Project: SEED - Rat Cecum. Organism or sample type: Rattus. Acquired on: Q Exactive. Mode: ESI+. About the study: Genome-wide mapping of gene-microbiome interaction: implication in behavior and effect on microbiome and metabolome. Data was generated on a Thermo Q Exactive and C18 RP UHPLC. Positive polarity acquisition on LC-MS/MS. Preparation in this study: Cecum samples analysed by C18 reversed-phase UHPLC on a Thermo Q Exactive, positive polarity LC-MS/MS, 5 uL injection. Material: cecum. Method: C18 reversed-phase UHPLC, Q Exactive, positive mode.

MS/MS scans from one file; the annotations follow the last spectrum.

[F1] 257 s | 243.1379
m/z 79.054;0.025 C6H7+, 105.070;0.031 C8H9+, 107.049;0.172 C7H7O+, 123.044;0.336 C7H7O2+, 131.086;0.038 C10H11+, 133.065;0.334 C9H9O+, 135.081;0.066 C9H11O+, 145.101;0.038 C11H13+ (C5H6O2 lost), 147.080;0.066 C10H11O+ (C6H8O lost), 155.085;0.040 C12H11+ (C4H8O2 lost), 159.081;0.115 C11H11O+ (C5H8O lost), 159.117;0.033 C12H15+ (C4H4O2 lost), 163.076;0.188 C10H11O2+ (C6H8 lost), 173.096;0.117 C12H13O+ (C4H6O lost), 173.133;0.031 C13H17+ (C3H2O2 lost), 183.117;0.103 C14H15+ (C2H4O2 lost), 186.104;0.038, 187.112;0.113 C13H15O+ (C3H4O lost), 187.149;0.028 C14H19+ (C2O2 lost), 197.132;0.101 C15H17+ (CH2O2 lost), 199.112;0.479 C14H15O+ (C2H4O lost), 200.117;0.031, 201.127;0.103 C14H17O+ (C2H2O lost), 210.104;0.027, 215.143;0.477 C15H19O+ (CO lost), 216.147;0.028, 225.127;0.165 C16H17O+ (H2O lost), 243.138;1.000 C16H19O2+ precursor
[F2] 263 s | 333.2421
m/z 81.070;0.095 C6H9+, 91.054;0.044 C7H7+, 93.070;0.129 C7H9+, 95.086;0.085 C7H11+, 105.070;0.062 C8H9+, 107.085;0.132 C8H11+, 109.101;0.064 C8H13+, 119.085;0.043 C9H11+, 121.101;0.104 C9H13+, 131.085;0.061 C10H11+, 133.101;0.089 C10H13+, 135.117;0.135 C10H15+, 145.101;0.066 C11H13+, 147.117;0.100 C11H15+, 149.132;0.173 C11H17+, 159.116;0.084 C12H15+, 161.133;0.112 C12H17+, 171.117;0.026 C13H15+, 173.132;0.063 C13H17+, 175.148;0.066 C13H19+, 185.132;0.044 C14H17+, 187.148;0.061 C14H19+, 255.211;0.046 C19H27+ (C2H6O3 lost), 269.225;0.040 C20H29+ (CH2O2 + H2O lost), 279.211;0.116 C21H27+ (3 H2O lost), 297.220;0.136, 315.231;0.157 C21H31O2+ (H2O lost), 333.242;1.000 C21H33O3+ precursor
[F3] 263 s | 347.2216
m/z 76.991;0.052, 83.085;0.055 C6H11+, 85.065;0.101 C5H9O+, 95.086;0.070 C7H11+, 103.035;0.057, 107.086;0.072 C8H11+, 124.126;0.060, 149.132;0.081 C11H17+, 260.972;0.064, 301.948;0.067, 311.199;0.095 C21H27O2+ (2 H2O lost), 329.211;0.100 C21H29O3+ (H2O lost), 347.222;1.000 C21H31O4+ precursor
[F4] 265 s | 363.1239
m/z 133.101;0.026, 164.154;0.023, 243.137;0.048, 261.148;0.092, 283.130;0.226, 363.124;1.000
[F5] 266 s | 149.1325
m/z 53.039;0.022, 55.055;0.026, 67.054;0.037 C5H7+ (C6H10 lost), 69.070;0.078 C5H9+ (C6H8 lost), 79.055;0.130 C6H7+ (C5H10 lost), 81.070;0.290 C6H9+ (C5H8 lost), 91.054;0.065 C7H7+ (C4H10 lost), 93.070;0.651 C7H9+ (C4H8 lost), 94.073;0.019, 95.086;0.026 C7H11+ (C4H6 lost), 107.085;0.475 C8H11+ (C3H6 lost), 121.028;0.024, 121.065;0.573, 121.101;0.292 C9H13+ (C2H4 lost), 122.068;0.018, 122.104;0.024, 132.076;0.015, 149.133;1.000 C11H17+ precursor
[F6] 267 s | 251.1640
m/z 67.055;0.033 C5H7+, 69.070;0.017 C5H9+, 81.070;0.138 C6H9+, 91.054;0.044 C7H7+, 93.070;0.110 C7H9+, 95.086;0.059 C7H11+, 105.070;0.017 C8H9+, 107.085;0.103 C8H11+, 109.101;0.060 C8H13+, 111.080;0.035 C7H11O+, 119.085;0.019 C9H11+, 121.101;0.130 C9H13+, 123.080;0.020 C8H11O+, 125.096;0.257 C8H13O+, 131.085;0.092 C10H11+, 135.080;0.047 C9H11O+, 145.101;0.056 C11H13+, 147.117;0.114 C11H15+, 149.096;0.090 C10H13O+, 153.091;0.018, 161.132;0.031 C12H17+ (C3H6O3 lost), 163.148;0.036 C12H19+ (C3H4O3 lost), 177.091;0.049 C11H13O2+ (C4H10O lost), 187.148;0.298 C14H19+ (CH2O2 + H2O lost), 205.159;0.389 C14H21O+ (CH2O2 lost), 206.162;0.021, 233.154;0.219 C15H21O2+ (H2O lost), 251.164;1.000 C15H23O3+ precursor
[F7] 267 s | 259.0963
m/z 50.961;0.017, 82.073;0.019, 121.065;0.647 C8H9O+, 122.068;0.030, 136.112;0.023, 137.060;0.138 C8H9O2+, 149.060;1.000 C9H9O2+, 165.054;0.207 C9H9O3+ (C6H6O lost), 184.924;0.022, 184.940;0.019, 213.091;0.040 C14H13O2+ (CH2O2 lost), 215.118;0.037, 224.124;0.090, 225.127;0.027, 259.096;0.025 C15H15O4+ precursor
[F8] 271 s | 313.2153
m/z 81.070;0.092 C6H9+, 85.065;0.102 C5H9O+, 95.085;0.155 C7H11+, 107.086;0.065 C8H11+, 109.101;0.072 C8H13+, 119.086;0.731 C9H11+, 121.101;0.073 C9H13+, 127.075;0.064 C7H11O2+, 131.086;0.081 C10H11+, 133.101;0.687 C10H13+, 137.096;0.072 C9H13O+, 143.086;0.061 C11H11+, 145.101;0.321 C11H13+, 156.093;0.069, 157.101;0.498 C12H13+, 159.117;0.339 C12H15+, 171.117;0.886 C13H15+, 172.120;0.055, 173.133;0.196 C13H17+, 183.117;0.121 C14H15+, 185.132;0.313 C14H17+, 187.148;0.068 C14H19+, 197.132;0.066 C15H17+, 199.148;0.275 C15H19+, 213.164;0.116 C16H21+, 277.195;0.089 C21H25+ (2 H2O lost), 295.205;0.083 C21H27O+ (H2O lost), 313.216;1.000 C21H29O2+ precursor
[F9] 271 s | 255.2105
m/z 81.070;0.059 C6H9+, 93.070;0.020 C7H9+, 95.086;0.052 C7H11+, 105.070;0.082 C8H9+, 107.086;0.046 C8H11+, 109.101;0.027 C8H13+, 119.086;0.025 C9H11+, 121.101;0.022 C9H13+, 131.086;0.048 C10H11+, 133.101;0.026 C10H13+, 143.085;0.025 C11H11+, 145.101;0.098 C11H13+, 147.117;0.079 C11H15+, 157.102;0.035 C12H13+ (C7H14 lost), 159.117;0.174 C12H15+ (C7H12 lost), 161.132;0.044 C12H17+ (C7H10 lost), 171.117;0.020 C13H15+ (C6H12 lost), 173.133;0.086 C13H17+ (C6H10 lost), 185.132;0.046 C14H17+ (C5H10 lost), 195.117;0.012, 199.149;0.062 C15H19+ (C4H8 lost), 211.148;0.028 C16H19+ (C3H8 lost), 213.163;0.027 C16H21+ (C3H6 lost), 224.124;0.033, 237.164;0.035, 239.179;0.037 C18H23+ (CH4 lost), 240.184;0.022, 255.211;1.000 C19H27+ precursor
[F10] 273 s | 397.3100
m/z 67.055;0.068 C5H7+, 73.909;0.043, 81.070;0.104 C6H9+, 93.070;0.057 C7H9+, 95.086;0.125 C7H11+, 98.852;0.055, 109.101;0.209 C8H13+, 119.085;0.071 C9H11+, 121.101;0.063 C9H13+, 145.101;0.079 C11H13+, 147.117;0.066 C11H15+, 157.101;0.094 C12H13+, 159.116;0.090 C12H15+, 161.134;0.068, 197.132;0.077 C15H17+, 199.149;0.080 C15H19+, 253.193;0.079, 267.209;0.061, 325.251;0.074, 333.694;0.061, 361.290;0.112, 379.300;0.418 C27H39O+ (H2O lost), 397.310;1.000 C27H41O2+ precursor
[F11] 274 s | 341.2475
m/z 81.070;0.054 C6H9+, 93.070;0.060 C7H9+, 95.085;0.035 C7H11+, 105.070;0.033 C8H9+, 107.086;0.109 C8H11+, 109.101;0.026 C8H13+, 119.085;0.061 C9H11+, 121.101;0.034 C9H13+, 133.101;0.032 C10H13+, 135.117;0.025 C10H15+, 145.101;0.081 C11H13+, 147.117;0.081 C11H15+, 159.116;0.107 C12H15+, 161.132;0.036 C12H17+, 171.117;0.121 C13H15+, 173.133;0.033 C13H17+, 185.133;0.078 C14H17+, 199.148;0.078 C15H19+, 201.163;0.022 C15H21+, 213.127;0.081 C15H17O+, 213.164;0.132 C16H21+, 231.139;0.077 C15H19O2+, 233.153;0.022 C15H21O2+, 279.210;0.026 C21H27+ (C2H6O2 lost), 281.226;0.164 C21H29+ (C2H4O2 lost), 305.226;0.032 C23H29+ (2 H2O lost), 323.237;0.078 C23H31O+ (H2O lost), 341.248;1.000 C23H33O2+ precursor
[F12] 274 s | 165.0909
m/z 55.055;0.006, 67.055;0.065 C5H7+ (C5H6O2 lost), 77.030;0.006, 79.054;0.007, 81.070;0.036 C6H9+ (C4H4O2 lost), 83.060;0.009, 83.930;0.025, 91.054;0.015 C7H7+ (C3H6O2 lost), 95.086;0.012, 100.025;0.009, 105.070;0.040 C8H9+ (C2H4O2 lost), 107.049;0.007, 107.086;0.012, 109.101;0.121 C8H13+ (C2O2 lost), 118.943;0.009, 119.085;0.085 C9H11+ (CH2O2 lost), 119.951;0.015, 120.081;0.008, 121.088;0.007, 122.073;0.038 C8H10O+•, 124.087;0.012, 137.096;0.329 C9H13O+ (CO lost), 138.100;0.007, 142.967;0.311, 147.117;0.036, 148.121;0.006, 165.091;1.000 C10H13O2+ precursor

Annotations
F1 (243.1379): Composition C16H19O2+; not identified further.
F2 (333.2421): Likely formula C21H32O3 ([M+H]+, ion C21H33O3+). Likely class: Steroids and steroid derivatives.
Structure candidates for C21H32O3 [M+H]+, most likely first: CC12CCC3C(CCC4CC(O)CCC43C)C1CC=C2C(=O)CO (in silico) 10% | Alfaxalone, CC(=O)C1CCC2C3CCC4CC(O)CCC4(C)C3C(=O)CC12C 7% | CC(=O)C1=CC(O)C2C3CCC4CC(O)CCC4(C)C3CCC12C 6% | CC(=O)C1CC2C3CCC4CC(O)CCC4(C)C3CCC2(C)C1=O 4% | CC(=O)C12OC1CC1C3CCC4CC(O)CCC4(C)C3CCC12C 3% | something else 70%
F3 (347.2216): Composition C21H31O4+; not identified further.
Structure candidates for C21H32O5 [M+H-H2O]+, most likely first: Tetrahydrocortisone, CC12CCC(O)CC1CCC1C2C(=O)CC2(C)C1CCC2(O)C(=O)CO 30% | Tenacigenin B, CC(=O)C1CCC23OC24CCC2CC(O)CCC2(C)C4C(O)C(O)C13C 4% | 5beta-dihydrocortisol, CC12CCC(=O)CC1CCC1C2C(O)CC2(C)C1CCC2(O)C(=O)CO 3% | something else 63%
F4 (363.1239): No confident match or formula.
F5 (149.1325): Composition C11H17+; not identified further.
F6 (251.1640): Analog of Damsin (C=C1C(=O)OC2C1CCC(C)C1CCC(=O)C12C); mass difference +2.0157, +H2. Ion C15H23O3+, neutral C15H22O3. Probably two more hydrogens (a reduced form); the site is not known. The formula is firmer than the structure.
F7 (259.0963): Composition C15H15O4+; not identified further. Likely class: Stilbenes.
F8 (313.2153): Tentative composition C21H29O2+.
F9 (255.2105): Composition C19H27+; not identified further.
Structure candidates for C19H30O2 [M+H-2H2O]+, most likely first: CC12C=CCC1C1C(O)CC3CC(O)CCC3(C)C1CC2 10% | something else 90%
F10 (397.3100): Composition C27H41O2+; not identified further.
F11 (341.2475): Likely formula C23H36O4 ([M+H-2H2O]+, ion C23H33O2+). Likely class: Steroids and steroid derivatives.
Structure candidates for C23H36O4 [M+H-2H2O]+, most likely first: CC(CC(=O)O)C1CCC2C3C=CC4CC(O)CCC4(C)C3CC(O)C12C 8% | CC(CC(=O)O)C1C=CC2C3C(O)CC4CC(O)CCC4(C)C3CCC12C (in silico) 3% | something else 89%
F12 (165.0909): Composition C10H13O2+; not identified further. Possibly formed in the source.
